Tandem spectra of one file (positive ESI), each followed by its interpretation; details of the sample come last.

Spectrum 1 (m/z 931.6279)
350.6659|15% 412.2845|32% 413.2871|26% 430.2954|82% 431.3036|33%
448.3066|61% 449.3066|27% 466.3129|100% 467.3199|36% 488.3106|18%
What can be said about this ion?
The ion is C52H87N2O12+. Confidence 1.00. Eluted at 5.0 min.
Assigned peaks: 412.2845 = C26H38NO3+ | 413.2871 = C18H41N2O8+ | 430.2954 = C26H40NO4+ | 431.3036 = C26H41NO4+• | 448.3066 = C26H42NO5+ | 449.3066 = C30H41O3+ | 466.3129 = C33H40NO+

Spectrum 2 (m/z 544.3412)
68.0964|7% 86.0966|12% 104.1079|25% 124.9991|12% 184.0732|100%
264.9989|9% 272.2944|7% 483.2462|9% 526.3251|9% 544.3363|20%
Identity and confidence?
LPC 20:4, C28H50NO7P, [M+H]+; lysophosphatidylcholine by its class-specific fragments. Eluted at 6.6 min.
Assigned peaks: 86.0966 = C5H12N+ | 104.1079 = C5H14NO+ | 124.9991 = C2H6O4P+ | 184.0732 = C5H15NO4P+ | 272.2944 = C17H38NO+ | 544.3363 = precursor

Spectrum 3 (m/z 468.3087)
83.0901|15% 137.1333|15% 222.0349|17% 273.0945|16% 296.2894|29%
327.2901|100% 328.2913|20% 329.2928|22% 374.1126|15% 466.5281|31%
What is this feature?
Fragments are those of a lysophosphatidylethanolamine. Mass fits LPE 17:0, C22H46NO7P, as [M+H]+. Eluted at 7.1 min.
Assigned peaks: 137.1333 = C10H17+ | 327.2901 = C20H39O3+ loss of C2H8NO4P

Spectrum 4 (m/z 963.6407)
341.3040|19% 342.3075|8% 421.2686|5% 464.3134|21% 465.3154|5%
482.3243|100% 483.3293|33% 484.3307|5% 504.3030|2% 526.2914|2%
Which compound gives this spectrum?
The ion is C46H97N2O14P2+. Confidence 0.95. Eluted at 7.4 min.
Assigned peaks: 341.3040 = C21H41O3+ | 421.2686 = C23H37N2O5+ | 464.3134 = C23H47NO6P+ | 482.3243 = C23H49NO7P+

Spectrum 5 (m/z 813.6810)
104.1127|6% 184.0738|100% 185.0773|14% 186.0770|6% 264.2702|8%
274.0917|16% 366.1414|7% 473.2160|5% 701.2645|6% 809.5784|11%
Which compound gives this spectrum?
Fragments are those of a sphingomyelin. Mass fits SM 42:2;O2, C47H93N2O6P, as [M+H]+. Eluted at 8.0 min.
Assigned peaks: 184.0738 = C5H15NO4P+ | 264.2702 = C18H34N+

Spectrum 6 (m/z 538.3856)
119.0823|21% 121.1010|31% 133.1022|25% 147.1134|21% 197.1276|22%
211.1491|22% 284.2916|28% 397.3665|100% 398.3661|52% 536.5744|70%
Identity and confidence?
LPE 22:0, C27H56NO7P, [M+H]+; lysophosphatidylethanolamine by its class-specific fragments. Eluted at 8.8 min.
Assigned peaks: 121.1010 = C9H13+ | 133.1022 = C10H13+ | 211.1491 = C16H19+ | 397.3665 = C25H49O3+ loss of C2H8NO4P

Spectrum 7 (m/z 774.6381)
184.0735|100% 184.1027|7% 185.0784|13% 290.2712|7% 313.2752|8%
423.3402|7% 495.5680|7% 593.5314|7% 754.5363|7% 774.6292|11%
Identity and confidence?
ether phosphatidylcholine; PC O-36:1; C44H88NO7P; [M+H]+. Eluted at 9.3 min.
Assigned peaks: 184.0735 = C5H15NO4P+ | 313.2752 = C19H37O3+ | 593.5314 = C41H69O2+ loss of C3H20NO5P | 774.6292 = precursor

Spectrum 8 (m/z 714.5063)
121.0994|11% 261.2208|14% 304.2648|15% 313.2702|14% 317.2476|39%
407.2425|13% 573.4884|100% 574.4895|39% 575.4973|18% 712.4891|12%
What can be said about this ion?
The ion is C39H73NO8P+. Likely class: Glycerophospholipids. Confidence 0.97. Eluted at 9.7 min.
Assigned peaks: 261.2208 = C18H29O+ | 304.2648 = C20H34NO+ | 317.2476 = C21H33O2+ | 573.4884 = C37H65O4+ loss of C2H8NO4P

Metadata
Organism listed for the study: Homo sapiens
Mass spectrometer: maXis
Run details: material: fermented food
Title: CF Sputum vs. Food
Keywords: sputum
MassIVE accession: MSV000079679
